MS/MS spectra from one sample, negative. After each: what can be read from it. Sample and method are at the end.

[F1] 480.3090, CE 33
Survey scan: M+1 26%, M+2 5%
DOMINANT (> 50 %) at m/z 480.309 [C23H47NO7P- precursor]; 255.233 [C16H31O2-].
MINOR (5–20 %) at m/z 224.069 [C7H15NO5P-]; 202.079; 78.959 [O3P-].
TRACE (≤ 5 %) at m/z 203.087.
-> Composition C23H47NO7P-; not identified further. Class: Glycerophospholipids. Observed at 234 s.

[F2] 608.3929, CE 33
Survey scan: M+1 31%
DOMINANT (> 50 %) at m/z 534.355 [C27H53NO7P- (C3H6O2 lost)]; 309.280 [C20H37O2-]; 202.079.
MAJOR (20–50 %) at m/z 608.392 [C30H59NO9P- precursor]; 203.086; 59.014 [C2H3O2-].
MINOR (5–20 %) at m/z 224.069 [C7H15NO5P-]; 201.071; 78.959 [O3P-].
-> Composition C30H59NO9P-; not identified further. Class: Glycerophospholipids. Observed at 229 s.

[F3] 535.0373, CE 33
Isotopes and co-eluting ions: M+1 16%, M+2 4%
DOMINANT (> 50 %) at m/z 202.079.
MAJOR (20–50 %) at m/z 535.037 [C14H21N2O16P2- precursor]; 323.029 [C9H12N2O9P-]; 203.087; 78.959 [O3P-].
MINOR (5–20 %) at m/z 201.071; 96.970 [H2O4P-].
TRACE (≤ 5 %) at m/z 211.002 [C5H8O7P-]; 111.020 [C4H3N2O2-].
-> Likely formula C14H22N2O16P2 ([M-H]-, ion C14H21N2O16P2-). Class: Pyrimidine nucleotides. Observed at 473 s.
Chance of each structure for C14H22N2O16P2 [M-H]-: UDP-xylose, O=c1nc(O)ccn1C1OC(COP(=O)(O)OP(=O)(O)OC2OCC(O)C(O)C2O)C(O)C1O 29%; O=c1ccn(C2OC(COP(=O)(O)OP(=O)(O)OC3OC(CO)C(O)C3O)C(O)C2O)c(=O)[nH]1 22%; Uridine 5'-(alpha-apio-furanosyl pyrophosphate), O=c1ccn(C2OC(COP(=O)(O)OP(=O)(O)OC3OCC(O)(CO)C3O)C(O)C2O)c(=O)[nH]1 6%; O=c1ccn(C2OC(COP(=O)(O)OP(=O)(O)OCC3OC(O)C(O)C3O)C(O)C2O)c(=O)[nH]1 5%; something else 38%

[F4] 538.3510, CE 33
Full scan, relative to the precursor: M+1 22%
DOMINANT (> 50 %) at m/z 464.315 [C23H47NO6P- (C3H6O2 lost)]; 202.079.
MAJOR (20–50 %) at m/z 538.349 [C26H53NO8P- precursor]; 203.086; 78.959 [O3P-].
MINOR (5–20 %) at m/z 239.239 [C16H31O-]; 224.070 [C7H15NO5P-]; 168.044 [C4H11NO4P-]; 59.014 [C2H3O2-].
-> Tentative composition C26H53NO8P-. Observed at 227 s.

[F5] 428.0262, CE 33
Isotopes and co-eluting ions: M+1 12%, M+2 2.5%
DOMINANT (> 50 %) at m/z 428.026 [C11H16N3O11P2- precursor]; 202.079; 78.959 [O3P-].
MAJOR (20–50 %) at m/z 304.034 [C9H11N3O7P-]; 203.086.
MINOR (5–20 %) at m/z 122.985 [C2H4O4P-]; 110.036 [C4H4N3O-]; 96.970 [H2O4P-].
TRACE (≤ 5 %) at m/z 383.997; 346.054; 201.071; 192.990 [C5H6O6P-]; 158.926; 150.980 [C3H4O5P-].
-> Composition C11H16N3O11P2-; not identified further. Observed at 474 s.

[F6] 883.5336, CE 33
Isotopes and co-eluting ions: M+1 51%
DOMINANT (> 50 %) at m/z 203.087; 202.079.
MAJOR (20–50 %) at m/z 883.528 [C47H80O13P- precursor].
MINOR (5–20 %) at m/z 303.232 [C20H31O2-]; 281.249 [C18H33O2-]; 241.012 [C6H10O8P-]; 152.996 [C3H6O5P-]; 96.970 [H2O4P-]; 78.959 [O3P-].
TRACE (≤ 5 %) at m/z 201.072.
-> Likely formula C47H81O13P ([M-H]-, ion C47H80O13P-). Class: Glycerophospholipids. Observed at 240 s.

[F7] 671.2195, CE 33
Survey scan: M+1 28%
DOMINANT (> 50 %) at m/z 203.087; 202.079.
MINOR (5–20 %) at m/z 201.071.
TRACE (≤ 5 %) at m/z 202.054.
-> Tentative composition C30H39O17-. Observed at 387 s.

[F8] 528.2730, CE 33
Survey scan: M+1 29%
DOMINANT (> 50 %) at m/z 528.273 [C26H43NO8P- precursor].
MAJOR (20–50 %) at m/z 303.233 [C20H31O2-]; 202.079.
MINOR (5–20 %) at m/z 203.087; 140.012 [C2H7NO4P-]; 78.959 [O3P-].
TRACE (≤ 5 %) at m/z 259.244 [C19H31-]; 242.042; 196.038 [C5H11NO5P-]; 59.014 [C2H3O2-].
-> Likely formula C26H44NO8P ([M-H]-, ion C26H43NO8P-). Class: Glycerophospholipids. Observed at 218 s.
Chance of each structure for C26H44NO8P [M-H]-: CCCCCC=CCC=CCC=CCC=CCCCC(=O)OC(COC=O)COP(=O)(O)OCCN (in silico) 12%; CCCCCC=CCC=CCC=CCC=CCCCC(=O)OCC(COP(=O)(O)OCCN)OC=O (in silico) 6%; something else 82%

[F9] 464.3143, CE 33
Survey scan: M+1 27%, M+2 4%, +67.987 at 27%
DOMINANT (> 50 %) at m/z 464.314 [C23H47NO6P- precursor].
MAJOR (20–50 %) at m/z 202.079; 78.959 [O3P-].
MINOR (5–20 %) at m/z 267.270 [C18H35O-]; 203.086; 196.038 [C5H11NO5P-]; 140.012 [C2H7NO4P-].
TRACE (≤ 5 %) at m/z 403.261 [C21H40O5P- (C2H7NO lost)]; 201.069; 122.002 [C2H5NO3P-].
-> Composition C23H47NO6P-; not identified further. Class: Glycerophospholipids. Observed at 233 s.

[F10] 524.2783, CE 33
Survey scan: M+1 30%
DOMINANT (> 50 %) at m/z 524.278 [C27H43NO7P- precursor].
MAJOR (20–50 %) at m/z 202.079.
MINOR (5–20 %) at m/z 327.233 [C22H31O2-]; 283.242; 203.086; 196.038 [C5H11NO5P-]; 140.012 [C2H7NO4P-]; 78.959 [O3P-].
TRACE (≤ 5 %) at m/z 214.048 [C5H13NO6P-]; 201.071; 59.014 [C2H3O2-].
-> lysophosphatidylethanolamine; LPE 22:6; C27H44NO7P; [M-H]-. Observed at 239 s.

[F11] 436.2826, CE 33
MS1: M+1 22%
DOMINANT (> 50 %) at m/z 436.283 [C21H43NO6P- precursor].
MAJOR (20–50 %) at m/z 78.959 [O3P-].
MINOR (5–20 %) at m/z 239.238 [C16H31O-]; 202.079; 196.038 [C5H11NO5P-]; 140.012 [C2H7NO4P-].
TRACE (≤ 5 %) at m/z 375.230 [C19H36O5P- (C2H7NO lost)]; 203.086.
-> Composition C21H43NO6P-; not identified further. Class: Glycerophospholipids. Observed at 236 s.

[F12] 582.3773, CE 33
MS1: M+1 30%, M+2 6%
DOMINANT (> 50 %) at m/z 508.340 [C25H51NO7P- (C3H6O2 lost)]; 283.264 [C18H35O2-].
MAJOR (20–50 %) at m/z 582.377 [C28H57NO9P- precursor]; 202.079.
MINOR (5–20 %) at m/z 224.069 [C7H15NO5P-]; 203.086; 78.959 [O3P-]; 59.014.
-> C26H54NO7P, [M+CH3COO]-: LPC 18:0 or an isomer (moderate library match). Belongs to lysophosphatidylcholine. Observed at 232 s.

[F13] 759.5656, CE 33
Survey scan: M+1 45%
DOMINANT (> 50 %) at m/z 685.529 [C38H74N2O6P- (C3H6O2 lost)]; 203.087; 202.079; 78.959 [O3P-].
MINOR (5–20 %) at m/z 759.564 [C41H80N2O8P- precursor]; 168.043 [C4H11NO4P-].
-> Composition C41H80N2O8P-; not identified further. Class: Sphingolipids. Observed at 219 s.

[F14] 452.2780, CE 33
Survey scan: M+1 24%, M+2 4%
DOMINANT (> 50 %) at m/z 452.278 [C21H43NO7P- precursor]; 255.233 [C16H31O2-].
MINOR (5–20 %) at m/z 202.079; 196.038 [C5H11NO5P-]; 78.959 [O3P-].
TRACE (≤ 5 %) at m/z 203.087; 140.012 [C2H7NO4P-].
-> Level 3: LPE 16:0 | C21H44NO7P | [M-H]-. Branching and the place of the chain on the backbone are not determined. Observed at 243 s.

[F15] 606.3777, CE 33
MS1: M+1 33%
DOMINANT (> 50 %) at m/z 532.340 [C27H51NO7P- (C3H6O2 lost)]; 307.264 [C20H35O2-]; 203.087; 202.079.
MAJOR (20–50 %) at m/z 606.383 [C30H57NO9P- precursor].
MINOR (5–20 %) at m/z 224.070 [C7H15NO5P-]; 201.071; 78.959 [O3P-]; 61.989; 59.014 [C2H3O2-].
TRACE (≤ 5 %) at m/z 202.054; 168.043 [C4H11NO4P-].
-> Composition C30H57NO9P-; not identified further. Class: Glycerophospholipids. Observed at 230 s.

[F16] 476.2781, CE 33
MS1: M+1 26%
DOMINANT (> 50 %) at m/z 476.278 [C23H43NO7P- precursor]; 279.233 [C18H31O2-]; 202.079.
MAJOR (20–50 %) at m/z 203.087.
MINOR (5–20 %) at m/z 196.038 [C5H11NO5P-]; 78.959 [O3P-].
TRACE (≤ 5 %) at m/z 201.071; 52.920.
-> Lipid: LPE 18:2 (C23H44NO7P, [M-H]-). The chain is known only by its carbons and double bonds. Observed at 243 s.

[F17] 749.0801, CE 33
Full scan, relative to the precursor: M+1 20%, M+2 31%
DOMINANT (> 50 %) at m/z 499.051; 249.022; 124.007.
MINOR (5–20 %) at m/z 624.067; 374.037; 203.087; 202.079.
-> No confident match or formula. Observed at 346 s.

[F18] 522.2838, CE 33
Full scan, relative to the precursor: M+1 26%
DOMINANT (> 50 %) at m/z 203.086; 202.079.
MAJOR (20–50 %) at m/z 152.996 [C3H6O5P-].
MINOR (5–20 %) at m/z 522.285 [C24H45NO9P- precursor]; 435.252 [C21H40O7P- (C3H5NO2 lost)]; 78.959 [O3P-].
-> [M-H]- of LPS 18:1, C24H46NO9P. Observed at 283 s.

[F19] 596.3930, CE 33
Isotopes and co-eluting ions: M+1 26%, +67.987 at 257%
DOMINANT (> 50 %) at m/z 522.355 [C26H53NO7P- (C3H6O2 lost)]; 297.280 [C19H37O2-]; 203.087; 202.079.
MAJOR (20–50 %) at m/z 596.395 [C29H59NO9P- precursor].
MINOR (5–20 %) at m/z 224.070; 201.071; 78.959 [O3P-]; 59.014 [C2H3O2-].
TRACE (≤ 5 %) at m/z 451.302.
-> Composition C29H59NO9P-; not identified further. Class: Glycerophospholipids. Observed at 230 s.

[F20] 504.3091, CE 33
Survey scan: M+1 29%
DOMINANT (> 50 %) at m/z 504.309 [C25H47NO7P- precursor]; 279.233 [C18H31O2-].
MAJOR (20–50 %) at m/z 202.079.
MINOR (5–20 %) at m/z 224.069 [C7H15NO5P-]; 203.087; 78.959 [O3P-]; 56.035.
-> Likely formula C25H48NO7P ([M-H]-, ion C25H47NO7P-). Class: Glycerophospholipids. Observed at 233 s.
Chance of each structure for C25H48NO7P [M-H]-: CCCCCC=CCC=CCCCCCCCC(=O)OCC(O)COP(=O)(O)OCCN(C)C (in silico) 13%; CCCCCC=CCC=CCCCCCCCC(=O)OC(CO)COP(=O)(O)OCCN(C)C 13%; something else 74%

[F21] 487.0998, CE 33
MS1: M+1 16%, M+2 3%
DOMINANT (> 50 %) at m/z 428.026 [C11H16N3O11P2- (C3H9N lost)]; 202.079; 78.959 [O3P-].
MAJOR (20–50 %) at m/z 304.034 [C9H11N3O7P-]; 203.086.
MINOR (5–20 %) at m/z 487.100 [C14H25N4O11P2- precursor]; 336.061; 201.071; 122.986 [C2H4O4P-]; 110.986; 110.036 [C4H4N3O-]; 96.970 [H2O4P-].
TRACE (≤ 5 %) at m/z 158.926.
-> Tentative: Citicoline (C14H26N4O11P2, [M-H]-), C[N+](C)(C)CCOP(=O)([O-])OP(=O)(O)OCC1OC(n2ccc(N)nc2=O)C(O)C1O, or a close isomer. (Nucleosides, nucleotides, and analogues > Pyrimidine nucleotides). Observed at 474 s.

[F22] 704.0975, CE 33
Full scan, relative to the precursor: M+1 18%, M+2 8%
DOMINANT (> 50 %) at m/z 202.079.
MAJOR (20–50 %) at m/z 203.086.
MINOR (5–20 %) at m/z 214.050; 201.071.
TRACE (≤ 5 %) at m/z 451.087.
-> Level 4: C21H25F2N5O20 | [M-H]-. Observed at 426 s.

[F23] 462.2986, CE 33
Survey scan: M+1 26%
DOMINANT (> 50 %) at m/z 462.299 [C23H45NO6P- precursor].
MAJOR (20–50 %) at m/z 78.959 [O3P-].
MINOR (5–20 %) at m/z 265.254 [C18H33O-]; 203.086; 202.079; 196.038 [C5H11NO5P-]; 140.012 [C2H7NO4P-].
TRACE (≤ 5 %) at m/z 401.247 [C21H38O5P- (C2H7NO lost)]; 152.996 [C3H6O5P-]; 61.988.
-> Likely formula C23H46NO6P ([M-H]-, ion C23H45NO6P-). Class: Glycerophospholipids. Observed at 234 s.

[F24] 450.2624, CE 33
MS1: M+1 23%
DOMINANT (> 50 %) at m/z 450.262 [C21H41NO7P- precursor]; 253.217 [C16H29O2-]; 202.079.
MAJOR (20–50 %) at m/z 203.087.
MINOR (5–20 %) at m/z 253.251; 196.038 [C5H11NO5P-]; 78.959 [O3P-].
TRACE (≤ 5 %) at m/z 50.030.
-> Level 3: LPE 16:1 | C21H42NO7P | [M-H]-. Observed at 245 s.

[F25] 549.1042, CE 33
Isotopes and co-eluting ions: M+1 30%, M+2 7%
DOMINANT (> 50 %) at m/z 549.104 [C28H21O12- precursor]; 202.079; 121.030 [C7H5O2-].
MAJOR (20–50 %) at m/z 203.086; 165.019 [C8H5O4-].
TRACE (≤ 5 %) at m/z 313.072 [C17H13O6-]; 61.012.
-> C28H21O12- fits the precursor and fragments; [M-H]- of C28H22O12. Structure not assigned. Observed at 259 s.

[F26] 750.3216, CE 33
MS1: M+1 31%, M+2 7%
DOMINANT (> 50 %) at m/z 202.079.
MAJOR (20–50 %) at m/z 203.086.
MINOR (5–20 %) at m/z 436.170; 283.114; 201.070; 88.041 [C3H6NO2-].
TRACE (≤ 5 %) at m/z 202.103.
-> Ion C38H43F3N7O6-; neutral C38H44F3N7O6, RDBE 19; structure open. Observed at 385 s.

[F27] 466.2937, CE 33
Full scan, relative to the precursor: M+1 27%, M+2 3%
DOMINANT (> 50 %) at m/z 269.249 [C17H33O2-]; 203.086; 202.079.
MAJOR (20–50 %) at m/z 78.959 [O3P-].
MINOR (5–20 %) at m/z 219.977; 196.038 [C5H11NO5P-]; 140.012 [C2H7NO4P-]; 61.989.
TRACE (≤ 5 %) at m/z 301.980; 62.055.
-> Fragments are those of a lysophosphatidylethanolamine. Mass fits LPE 17:0, C22H46NO7P, as [M-H]-. Observed at 242 s.

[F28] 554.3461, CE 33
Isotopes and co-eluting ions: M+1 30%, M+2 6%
DOMINANT (> 50 %) at m/z 480.309 [C23H47NO7P- (C3H6O2 lost)]; 255.233 [C16H31O2-].
MAJOR (20–50 %) at m/z 554.346 [C26H53NO9P- precursor].
MINOR (5–20 %) at m/z 224.069 [C7H15NO5P-]; 203.086; 202.079; 78.959 [O3P-]; 59.014 [C2H3O2-].
-> Composition C26H53NO9P-; not identified further. Class: Glycerophospholipids. Observed at 234 s.

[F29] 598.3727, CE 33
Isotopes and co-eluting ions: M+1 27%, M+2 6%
DOMINANT (> 50 %) at m/z 524.335 [C25H51NO8P- (C3H6O2 lost)]; 299.259 [C18H35O3-]; 203.087; 202.079.
MAJOR (20–50 %) at m/z 598.375 [C28H57NO10P- precursor]; 253.254 [C17H33O-].
MINOR (5–20 %) at m/z 524.426; 224.069 [C7H15NO5P-]; 201.069; 78.959 [O3P-]; 59.014 [C2H3O2-].
-> The ion is best explained as C28H57NO10P-. Observed at 244 s.

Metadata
MS platform: Thermo Orbitrap Exploris 120
Sample metadata: run type: pooled QC; chromatography: HILIC; ACQUITY UPLC BEH Amide (150 x 2.1 mm, 1.7 μm); material: Colon
Study: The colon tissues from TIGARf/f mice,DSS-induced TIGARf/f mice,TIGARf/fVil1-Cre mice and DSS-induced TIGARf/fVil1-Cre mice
